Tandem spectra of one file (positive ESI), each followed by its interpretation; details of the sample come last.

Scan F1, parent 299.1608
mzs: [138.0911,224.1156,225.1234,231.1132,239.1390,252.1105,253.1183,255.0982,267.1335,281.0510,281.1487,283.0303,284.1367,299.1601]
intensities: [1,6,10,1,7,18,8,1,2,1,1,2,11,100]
ann: ["C8H12NO+","C11H16N2O3+•","C11H17N2O3+ (loss of C3H6O2)","C13H15N2O2+ (loss of CH8O3)","C12H19N2O3+ (loss of C2H4O2)","C12H16N2O4+•","C12H17N2O4+ (loss of C2H6O)","C11H15N2O5+ (loss of C3H8)","C13H19N2O4+ (loss of CH4O)",null,null,null,"C13H20N2O5+•","C14H23N2O5+ (precursor)"]
Call: C14H23N2O5+; most likely C14H22N2O5 as [M+H]+. No structure assigned. Class: Carboxylic acids and derivatives. Confidence 0.97. RT 90 s.

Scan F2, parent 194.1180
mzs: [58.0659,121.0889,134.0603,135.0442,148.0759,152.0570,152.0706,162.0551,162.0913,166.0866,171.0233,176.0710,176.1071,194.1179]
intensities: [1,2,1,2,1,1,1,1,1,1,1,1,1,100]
ann: ["C3H8N+","C8H11N+•","C8H8NO+ (loss of C3H8O)","C8H7O2+ (loss of C3H9N)","C9H10NO+ (loss of C2H6O)",null,"C8H10NO2+ (loss of C3H6)",null,"C10H12NO+ (loss of CH4O)","C9H12NO2+ (loss of C2H4)",null,null,"C11H14NO+ (loss of H2O)","C11H16NO2+ (precursor)"]
Call: The ion is C11H16NO2+. Confidence 0.97. RT 93 s.

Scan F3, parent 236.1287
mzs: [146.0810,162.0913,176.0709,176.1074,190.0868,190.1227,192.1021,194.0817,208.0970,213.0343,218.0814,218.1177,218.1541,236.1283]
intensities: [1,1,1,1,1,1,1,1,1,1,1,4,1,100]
ann: ["C6H12NO3+ (loss of C7H6)","C10H12NO+ (loss of C3H6O2)","C10H10NO2+ (loss of C3H8O)","C11H14NO+ (loss of C2H4O2)","C11H12NO2+ (loss of C2H6O)","C12H16NO+ (loss of CH2O2)","C11H14NO2+ (loss of C2H4O)","C10H12NO3+ (loss of C3H6)","C11H14NO3+ (loss of C2H4)",null,null,"C13H16NO2+ (loss of H2O)",null,"C13H18NO3+ (precursor)"]
Call: The ion is C13H18NO3+. Confidence 1.00. RT 94 s.

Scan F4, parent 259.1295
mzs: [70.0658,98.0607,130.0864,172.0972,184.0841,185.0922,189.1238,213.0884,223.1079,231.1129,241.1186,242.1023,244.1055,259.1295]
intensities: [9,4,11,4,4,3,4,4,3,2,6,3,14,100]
ann: ["C4H8N+","C5H8NO+","C6H12NO2+","C8H14NO3+ (loss of C3H5NO2)","C8H12N2O3+•","C8H13N2O3+ (loss of C3H6O2)","C8H17N2O3+ (loss of C3H2O2)","C9H13N2O4+ (loss of C2H6O)","C11H15N2O3+ (loss of 2 H2O)",null,"C11H17N2O4+ (loss of H2O)","C11H16NO5+ (loss of NH3)","C10H16N2O5+•","C11H19N2O5+ (precursor)"]
Call: C11H19N2O5+; most likely C11H18N2O5 as [M+H]+. No structure assigned. Class: Carboxylic acids and derivatives. Confidence 0.92. RT 94 s.

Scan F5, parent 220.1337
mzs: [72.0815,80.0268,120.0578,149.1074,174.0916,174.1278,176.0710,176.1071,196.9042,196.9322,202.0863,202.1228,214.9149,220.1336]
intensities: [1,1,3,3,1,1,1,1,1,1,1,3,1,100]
ann: ["C4H10N+",null,"C8H8O+•",null,"C11H12NO+ (loss of C2H6O)","C12H16N+ (loss of CH2O2)","C10H10NO2+ (loss of C3H8)","C11H14NO+ (loss of C2H4O)",null,null,null,"C13H16NO+ (loss of H2O)",null,"C13H18NO2+ (precursor)"]
Call: The ion is C13H18NO2+. Confidence 0.92. RT 95 s.

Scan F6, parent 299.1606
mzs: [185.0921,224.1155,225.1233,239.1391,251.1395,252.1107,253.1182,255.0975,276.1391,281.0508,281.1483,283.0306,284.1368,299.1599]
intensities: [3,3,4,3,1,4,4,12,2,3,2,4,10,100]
ann: ["C8H13N2O3+","C11H16N2O3+•","C11H17N2O3+ (loss of C3H6O2)","C12H19N2O3+ (loss of C2H4O2)","C13H19N2O3+ (loss of CH4O2)","C12H16N2O4+•","C12H17N2O4+ (loss of C2H6O)","C11H15N2O5+ (loss of C3H8)",null,null,null,null,"C13H20N2O5+•","C14H23N2O5+ (precursor)"]
Call: C14H23N2O5+; most likely C14H22N2O5 as [M+H]+. No structure assigned. Confidence 0.96. RT 97 s.

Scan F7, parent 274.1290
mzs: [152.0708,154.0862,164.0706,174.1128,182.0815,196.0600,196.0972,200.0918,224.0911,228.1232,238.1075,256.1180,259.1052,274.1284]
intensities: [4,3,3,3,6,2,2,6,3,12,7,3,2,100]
ann: ["C8H10NO2+","C8H12NO2+","C9H10NO2+","C8H16NO3+","C9H12NO3+ (loss of C3H8O3)","C9H10NO4+ (loss of C3H10O2)","C10H14NO3+ (loss of C2H6O3)","C9H14NO4+ (loss of C3H6O2)",null,"C11H18NO4+ (loss of CH2O2)","C12H16NO4+ (loss of 2 H2O)","C12H18NO5+ (loss of H2O)","C11H17NO6+•","C12H20NO6+ (precursor)"]
Call: C12H20NO6+; most likely C12H19NO6 as [M+H]+. No structure assigned. Class: Carboxylic acids and derivatives. Confidence 0.97. RT 98 s.

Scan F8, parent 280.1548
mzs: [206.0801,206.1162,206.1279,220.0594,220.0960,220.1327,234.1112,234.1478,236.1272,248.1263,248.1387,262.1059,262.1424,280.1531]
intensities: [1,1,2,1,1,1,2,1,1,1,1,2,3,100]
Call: No annotation. RT 100 s.

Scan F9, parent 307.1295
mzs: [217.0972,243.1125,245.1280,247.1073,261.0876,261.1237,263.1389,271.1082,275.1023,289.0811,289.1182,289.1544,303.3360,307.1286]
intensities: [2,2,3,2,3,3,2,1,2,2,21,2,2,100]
ann: ["C12H13N2O2+ (loss of C3H6O3)","C14H15N2O2+ (loss of CH2O2 + H2O)","C14H17N2O2+ (loss of CH2O3)","C13H15N2O3+ (loss of C2H4O2)","C13H13N2O4+ (loss of C2H6O)","C14H17N2O3+ (loss of CH2O2)","C14H19N2O3+ (loss of CO2)","C15H15N2O3+ (loss of 2 H2O)","C14H15N2O4+ (loss of CH4O)",null,"C15H17N2O4+ (loss of H2O)",null,null,"C15H19N2O5+ (precursor)"]
Call: The ion is C15H19N2O5+. Confidence 0.99. RT 102 s.

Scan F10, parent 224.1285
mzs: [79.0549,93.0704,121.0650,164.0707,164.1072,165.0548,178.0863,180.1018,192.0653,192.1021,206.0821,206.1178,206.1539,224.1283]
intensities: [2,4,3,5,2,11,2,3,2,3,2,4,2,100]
ann: ["C6H7+","C7H9+","C8H9O+","C9H10NO2+ (loss of C3H8O)","C10H14NO+ (loss of C2H4O2)","C9H9O3+ (loss of C3H9N)","C10H12NO2+ (loss of C2H6O)","C10H14NO2+ (loss of C2H4O)",null,"C11H14NO2+ (loss of CH4O)",null,"C12H16NO2+ (loss of H2O)",null,"C12H18NO3+ (precursor)"]
Call: The ion is C12H18NO3+. Confidence 0.91. RT 103 s.

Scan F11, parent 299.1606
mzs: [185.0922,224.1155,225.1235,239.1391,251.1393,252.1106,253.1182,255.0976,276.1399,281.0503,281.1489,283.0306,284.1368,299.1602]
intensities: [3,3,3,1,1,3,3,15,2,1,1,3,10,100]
ann: ["C8H13N2O3+","C11H16N2O3+•","C11H17N2O3+ (loss of C3H6O2)","C12H19N2O3+ (loss of C2H4O2)","C13H19N2O3+ (loss of CH4O2)","C12H16N2O4+•","C12H17N2O4+ (loss of C2H6O)","C11H15N2O5+ (loss of C3H8)",null,null,null,null,"C13H20N2O5+•","C14H23N2O5+ (precursor)"]
Call: C14H23N2O5+; most likely C14H22N2O5 as [M+H]+. No structure assigned. Confidence 0.97. RT 104 s.

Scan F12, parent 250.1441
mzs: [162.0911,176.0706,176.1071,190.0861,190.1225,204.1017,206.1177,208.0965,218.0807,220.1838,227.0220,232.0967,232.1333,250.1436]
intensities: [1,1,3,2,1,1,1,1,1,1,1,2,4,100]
ann: ["C10H12NO+ (loss of C4H8O2)","C10H10NO2+ (loss of C4H10O)","C11H14NO+ (loss of C3H6O2)","C11H12NO2+ (loss of C3H8O)","C12H16NO+ (loss of C2H4O2)","C12H14NO2+ (loss of C2H6O)","C12H16NO2+ (loss of C2H4O)","C11H14NO3+ (loss of C3H6)",null,null,null,null,"C14H18NO2+ (loss of H2O)","C14H20NO3+ (precursor)"]
Call: The ion is C14H20NO3+. Confidence 0.99. RT 106 s.

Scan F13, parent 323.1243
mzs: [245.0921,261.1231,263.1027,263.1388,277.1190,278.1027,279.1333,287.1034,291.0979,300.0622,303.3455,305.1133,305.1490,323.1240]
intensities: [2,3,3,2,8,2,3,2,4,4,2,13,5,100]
ann: ["C13H13N2O3+ (loss of C2H6O3)","C14H17N2O3+ (loss of CH2O3)","C13H15N2O4+ (loss of C2H4O2)",null,"C14H17N2O4+ (loss of CH2O2)","C14H16NO5+ (loss of CH3NO)",null,"C15H15N2O4+ (loss of 2 H2O)","C14H15N2O5+ (loss of CH4O)",null,null,"C15H17N2O5+ (loss of H2O)",null,"C15H19N2O6+ (precursor)"]
Call: The ion is C15H19N2O6+. Confidence 1.00. RT 106 s.

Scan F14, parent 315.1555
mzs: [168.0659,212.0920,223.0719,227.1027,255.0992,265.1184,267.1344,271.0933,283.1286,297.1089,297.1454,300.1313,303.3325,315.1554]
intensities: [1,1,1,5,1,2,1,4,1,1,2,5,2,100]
ann: ["C8H10NO3+","C10H14NO4+",null,"C10H15N2O4+ (loss of C4H8O2)",null,"C13H17N2O4+ (loss of CH6O2)","C13H19N2O4+ (loss of CH4O2)","C11H15N2O6+ (loss of C3H8)","C13H19N2O5+ (loss of CH4O)",null,"C14H21N2O5+ (loss of H2O)","C13H20N2O6+•",null,"C14H23N2O6+ (precursor)"]
Call: C14H23N2O6+; most likely C14H22N2O6 as [M+H]+. No structure assigned. Class: Carboxylic acids and derivatives. Confidence 0.83. RT 110 s.

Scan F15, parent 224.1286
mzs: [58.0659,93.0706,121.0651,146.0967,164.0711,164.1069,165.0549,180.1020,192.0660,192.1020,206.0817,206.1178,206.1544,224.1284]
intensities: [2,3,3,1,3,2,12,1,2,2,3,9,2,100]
ann: ["C3H8N+","C7H9+","C8H9O+","C10H12N+ (loss of C2H6O3)","C9H10NO2+ (loss of C3H8O)","C10H14NO+ (loss of C2H4O2)","C9H9O3+ (loss of C3H9N)","C10H14NO2+ (loss of C2H4O)",null,"C11H14NO2+ (loss of CH4O)",null,"C12H16NO2+ (loss of H2O)",null,"C12H18NO3+ (precursor)"]
Call: The ion is C12H18NO3+. Confidence 0.98. RT 111 s.

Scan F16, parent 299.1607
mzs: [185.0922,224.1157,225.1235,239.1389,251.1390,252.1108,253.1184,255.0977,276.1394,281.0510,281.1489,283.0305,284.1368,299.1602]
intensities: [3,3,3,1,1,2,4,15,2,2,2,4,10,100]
ann: ["C8H13N2O3+","C11H16N2O3+•","C11H17N2O3+ (loss of C3H6O2)","C12H19N2O3+ (loss of C2H4O2)","C13H19N2O3+ (loss of CH4O2)","C12H16N2O4+•","C12H17N2O4+ (loss of C2H6O)","C11H15N2O5+ (loss of C3H8)",null,null,null,null,"C13H20N2O5+•","C14H23N2O5+ (precursor)"]
Call: C14H23N2O5+; most likely C14H22N2O5 as [M+H]+. No structure assigned. Confidence 0.98. RT 111 s.

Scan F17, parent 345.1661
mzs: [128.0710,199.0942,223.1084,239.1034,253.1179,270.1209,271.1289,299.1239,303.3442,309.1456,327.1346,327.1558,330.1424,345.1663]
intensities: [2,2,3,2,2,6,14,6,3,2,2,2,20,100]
ann: ["C6H10NO2+",null,"C11H15N2O3+","C11H15N2O4+","C12H17N2O4+ (loss of C3H8O3)","C12H18N2O5+•","C12H19N2O5+ (loss of C3H6O2)","C13H19N2O6+ (loss of C2H6O)",null,"C15H21N2O5+ (loss of 2 H2O)",null,"C15H23N2O6+ (loss of H2O)","C14H22N2O7+•","C15H25N2O7+ (precursor)"]
Call: Level 4: C15H24N2O7 | [M+H]+. RT 112 s.

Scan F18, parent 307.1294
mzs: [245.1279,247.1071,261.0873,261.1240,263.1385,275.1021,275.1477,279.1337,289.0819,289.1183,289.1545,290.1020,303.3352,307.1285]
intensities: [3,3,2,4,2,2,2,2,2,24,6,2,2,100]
ann: [null,null,"C13H13N2O4+ (loss of C2H6O)","C14H17N2O3+ (loss of CH2O2)","C14H19N2O3+ (loss of CO2)","C14H15N2O4+ (loss of CH4O)",null,"C14H19N2O4+ (loss of CO)",null,"C15H17N2O4+ (loss of H2O)",null,"C15H16NO5+ (loss of NH3)",null,"C15H19N2O5+ (precursor)"]
Call: The ion is C15H19N2O5+. Confidence 1.00. RT 112 s.

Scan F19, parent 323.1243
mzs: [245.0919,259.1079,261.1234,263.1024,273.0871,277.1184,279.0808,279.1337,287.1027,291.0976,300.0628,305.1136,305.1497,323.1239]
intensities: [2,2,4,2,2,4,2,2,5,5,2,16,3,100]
ann: ["C13H13N2O3+ (loss of C2H6O3)","C14H15N2O3+ (loss of CH2O2 + H2O)","C14H17N2O3+ (loss of CH2O3)","C13H15N2O4+ (loss of C2H4O2)","C14H13N2O4+ (loss of CH6O2)","C14H17N2O4+ (loss of CH2O2)",null,"C14H19N2O4+ (loss of CO2)","C15H15N2O4+ (loss of 2 H2O)","C14H15N2O5+ (loss of CH4O)",null,"C15H17N2O5+ (loss of H2O)",null,"C15H19N2O6+ (precursor)"]
Call: The ion is C15H19N2O6+. Confidence 0.94. RT 113 s.

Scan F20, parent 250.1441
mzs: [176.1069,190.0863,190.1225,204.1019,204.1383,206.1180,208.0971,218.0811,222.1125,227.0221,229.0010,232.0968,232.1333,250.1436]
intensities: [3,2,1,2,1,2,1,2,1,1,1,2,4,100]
ann: ["C11H14NO+ (loss of C3H6O2)","C11H12NO2+ (loss of C3H8O)","C12H16NO+ (loss of C2H4O2)","C12H14NO2+ (loss of C2H6O)","C13H18NO+ (loss of CH2O2)","C12H16NO2+ (loss of C2H4O)","C11H14NO3+ (loss of C3H6)",null,"C12H16NO3+ (loss of C2H4)",null,null,null,"C14H18NO2+ (loss of H2O)","C14H20NO3+ (precursor)"]
Call: The ion is C14H20NO3+. Confidence 0.99. RT 115 s.

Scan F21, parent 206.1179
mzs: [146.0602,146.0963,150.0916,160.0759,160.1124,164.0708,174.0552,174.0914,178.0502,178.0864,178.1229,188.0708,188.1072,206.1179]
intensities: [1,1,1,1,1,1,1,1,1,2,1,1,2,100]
ann: ["C9H8NO+ (loss of C3H8O)","C10H12N+ (loss of C2H4O2)","C9H12NO+ (loss of C3H4O)","C10H10NO+ (loss of C2H6O)","C11H14N+ (loss of CH2O2)","C9H10NO2+ (loss of C3H6)",null,"C11H12NO+ (loss of CH4O)",null,"C10H12NO2+ (loss of C2H4)","C11H16NO+ (loss of CO)",null,"C12H14NO+ (loss of H2O)","C12H16NO2+ (precursor)"]
Call: The ion is C12H16NO2+. Confidence 1.00. RT 115 s.

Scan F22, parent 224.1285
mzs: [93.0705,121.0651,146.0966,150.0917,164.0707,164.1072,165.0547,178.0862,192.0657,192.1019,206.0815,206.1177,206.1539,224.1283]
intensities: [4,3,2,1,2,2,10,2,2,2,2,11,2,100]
ann: ["C7H9+","C8H9O+","C10H12N+ (loss of C2H6O3)","C9H12NO+ (loss of C3H6O2)","C9H10NO2+ (loss of C3H8O)","C10H14NO+ (loss of C2H4O2)","C9H9O3+ (loss of C3H9N)","C10H12NO2+ (loss of C2H6O)",null,"C11H14NO2+ (loss of CH4O)",null,"C12H16NO2+ (loss of H2O)",null,"C12H18NO3+ (precursor)"]
Call: The ion is C12H18NO3+. Confidence 0.99. RT 117 s.

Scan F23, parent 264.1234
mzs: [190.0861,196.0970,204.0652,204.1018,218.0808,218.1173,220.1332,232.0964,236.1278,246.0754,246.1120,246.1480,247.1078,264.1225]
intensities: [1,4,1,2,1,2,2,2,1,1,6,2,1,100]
ann: ["C11H12NO2+ (loss of C3H6O2)","C10H14NO3+ (loss of C4H4O)","C11H10NO3+ (loss of C3H8O)","C12H14NO2+ (loss of C2H4O2)","C12H12NO3+ (loss of C2H6O)","C13H16NO2+ (loss of CH2O2)","C13H18NO2+ (loss of CO2)","C13H14NO3+ (loss of CH4O)","C13H18NO3+ (loss of CO)",null,"C14H16NO3+ (loss of H2O)",null,null,"C14H18NO4+ (precursor)"]
Call: The ion is C14H18NO4+. Confidence 0.96. RT 119 s.

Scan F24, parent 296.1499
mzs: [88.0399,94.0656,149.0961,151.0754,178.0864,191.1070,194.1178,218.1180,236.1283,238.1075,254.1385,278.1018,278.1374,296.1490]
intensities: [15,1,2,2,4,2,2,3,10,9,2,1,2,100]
ann: ["C3H6NO2+","C6H8N+","C10H13O+","C9H11O2+","C10H12NO2+","C12H15O2+","C11H16NO2+","C13H16NO2+ (loss of C2H6O3)","C13H18NO3+ (loss of C2H4O2)","C12H16NO4+ (loss of C3H6O)","C13H20NO4+ (loss of C2H2O)",null,null,"C15H22NO5+ (precursor)"]
Call: C15H22NO5+; most likely C15H21NO5 as [M+H]+. No structure assigned. Confidence 0.71. RT 120 s.

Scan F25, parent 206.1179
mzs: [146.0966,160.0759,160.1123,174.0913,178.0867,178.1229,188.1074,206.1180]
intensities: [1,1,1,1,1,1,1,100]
ann: ["C10H12N+ (loss of C2H4O2)","C10H10NO+ (loss of C2H6O)","C11H14N+ (loss of CH2O2)","C11H12NO+ (loss of CH4O)","C10H12NO2+ (loss of C2H4)","C11H16NO+ (loss of CO)","C12H14NO+ (loss of H2O)","C12H16NO2+ (precursor)"]
Call: The ion is C12H16NO2+. Confidence 0.99. RT 121 s.

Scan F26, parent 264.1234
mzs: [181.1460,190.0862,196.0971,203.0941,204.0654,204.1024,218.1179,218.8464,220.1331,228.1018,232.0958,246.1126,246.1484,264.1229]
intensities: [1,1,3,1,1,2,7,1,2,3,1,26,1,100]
ann: [null,"C11H12NO2+ (loss of C3H6O2)","C10H14NO3+ (loss of C4H4O)",null,null,"C12H14NO2+ (loss of C2H4O2)","C13H16NO2+ (loss of CH2O2)",null,"C13H18NO2+ (loss of CO2)","C14H14NO2+ (loss of 2 H2O)",null,"C14H16NO3+ (loss of H2O)",null,"C14H18NO4+ (precursor)"]
Call: C14H18NO4+; most likely C14H17NO4 as [M+H]+. No structure assigned. Confidence 0.86. RT 125 s.

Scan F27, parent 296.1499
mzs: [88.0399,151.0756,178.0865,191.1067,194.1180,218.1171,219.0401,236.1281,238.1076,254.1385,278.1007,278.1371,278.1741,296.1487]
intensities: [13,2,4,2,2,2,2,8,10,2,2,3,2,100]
ann: ["C3H6NO2+","C9H11O2+","C10H12NO2+","C12H15O2+","C11H16NO2+","C13H16NO2+ (loss of C2H6O3)",null,"C13H18NO3+ (loss of C2H4O2)","C12H16NO4+ (loss of C3H6O)","C13H20NO4+ (loss of C2H2O)",null,null,null,"C15H22NO5+ (precursor)"]
Call: C15H22NO5+; most likely C15H21NO5 as [M+H]+. No structure assigned. Confidence 0.71. RT 126 s.

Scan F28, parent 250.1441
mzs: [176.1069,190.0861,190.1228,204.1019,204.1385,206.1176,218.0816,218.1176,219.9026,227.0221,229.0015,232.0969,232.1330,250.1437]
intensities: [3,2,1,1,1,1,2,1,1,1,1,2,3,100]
ann: ["C11H14NO+ (loss of C3H6O2)","C11H12NO2+ (loss of C3H8O)","C12H16NO+ (loss of C2H4O2)","C12H14NO2+ (loss of C2H6O)","C13H18NO+ (loss of CH2O2)","C12H16NO2+ (loss of C2H4O)",null,"C13H16NO2+ (loss of CH4O)",null,null,null,null,"C14H18NO2+ (loss of H2O)","C14H20NO3+ (precursor)"]
Call: The ion is C14H20NO3+. Confidence 0.99. RT 129 s.

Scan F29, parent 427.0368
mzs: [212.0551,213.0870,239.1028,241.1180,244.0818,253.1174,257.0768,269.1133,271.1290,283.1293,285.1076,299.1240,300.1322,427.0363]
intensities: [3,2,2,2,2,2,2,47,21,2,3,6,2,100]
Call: No confident match or formula. RT 131 s.

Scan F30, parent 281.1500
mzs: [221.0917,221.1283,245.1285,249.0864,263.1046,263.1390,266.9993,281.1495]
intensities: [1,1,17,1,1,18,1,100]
ann: [null,"C12H17N2O2+ (loss of C2H4O2)","C14H17N2O2+ (loss of 2 H2O)",null,null,"C14H19N2O3+ (loss of H2O)",null,"C14H21N2O4+ (precursor)"]
Call: The ion is C14H21N2O4+. Confidence 0.99. RT 131 s.
Candidates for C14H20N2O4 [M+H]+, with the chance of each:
  NCCCC(NC(Cc1ccccc1)C(=O)O)C(=O)O (0.16)
  2,5-bis(propylamino)terephthalic acid, CCCNc1cc(C(=O)O)c(NCCC)cc1C(=O)O (0.09)
  something else (0.75)

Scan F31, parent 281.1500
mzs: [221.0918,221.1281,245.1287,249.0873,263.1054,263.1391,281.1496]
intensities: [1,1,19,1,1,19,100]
ann: [null,null,"C14H17N2O2+ (loss of 2 H2O)",null,null,"C14H19N2O3+ (loss of H2O)","C14H21N2O4+ (precursor)"]
Call: The ion is C14H21N2O4+. Confidence 0.99. RT 137 s.
Candidates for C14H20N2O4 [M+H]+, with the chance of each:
  NCCCC(NC(Cc1ccccc1)C(=O)O)C(=O)O (0.16)
  2,5-bis(propylamino)terephthalic acid, CCCNc1cc(C(=O)O)c(NCCC)cc1C(=O)O (0.09)
  something else (0.75)

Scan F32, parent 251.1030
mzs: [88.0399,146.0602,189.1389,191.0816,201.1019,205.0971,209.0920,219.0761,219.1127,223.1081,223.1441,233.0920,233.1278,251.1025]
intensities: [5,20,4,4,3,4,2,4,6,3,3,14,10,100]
ann: ["C3H6NO2+","C9H8NO+",null,"C10H11N2O2+ (loss of C2H4O2)",null,"C11H13N2O2+ (loss of CH2O2)","C10H13N2O3+ (loss of C2H2O)","C11H11N2O3+ (loss of CH4O)",null,"C11H15N2O3+ (loss of CO)",null,"C12H13N2O3+ (loss of H2O)",null,"C12H15N2O4+ (precursor)"]
Call: The ion is C12H15N2O4+. Confidence 0.98. RT 138 s.

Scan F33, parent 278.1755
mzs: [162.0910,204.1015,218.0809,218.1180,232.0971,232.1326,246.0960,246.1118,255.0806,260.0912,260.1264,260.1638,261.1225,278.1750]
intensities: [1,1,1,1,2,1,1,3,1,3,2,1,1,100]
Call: No confident match or formula. RT 139 s.

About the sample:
Listed for the study as a whole: Synechococcus, environmental samples
Mass spectrometer: Orbitrap QExactive HF
Preparation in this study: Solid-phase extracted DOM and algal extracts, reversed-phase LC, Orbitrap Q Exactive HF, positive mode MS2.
Run details: material: mixture of algal extract and marine DOM
Project: DOM Interlab-LCMS 2021 - lab15
Keywords: DOM, Interlab Study
Repository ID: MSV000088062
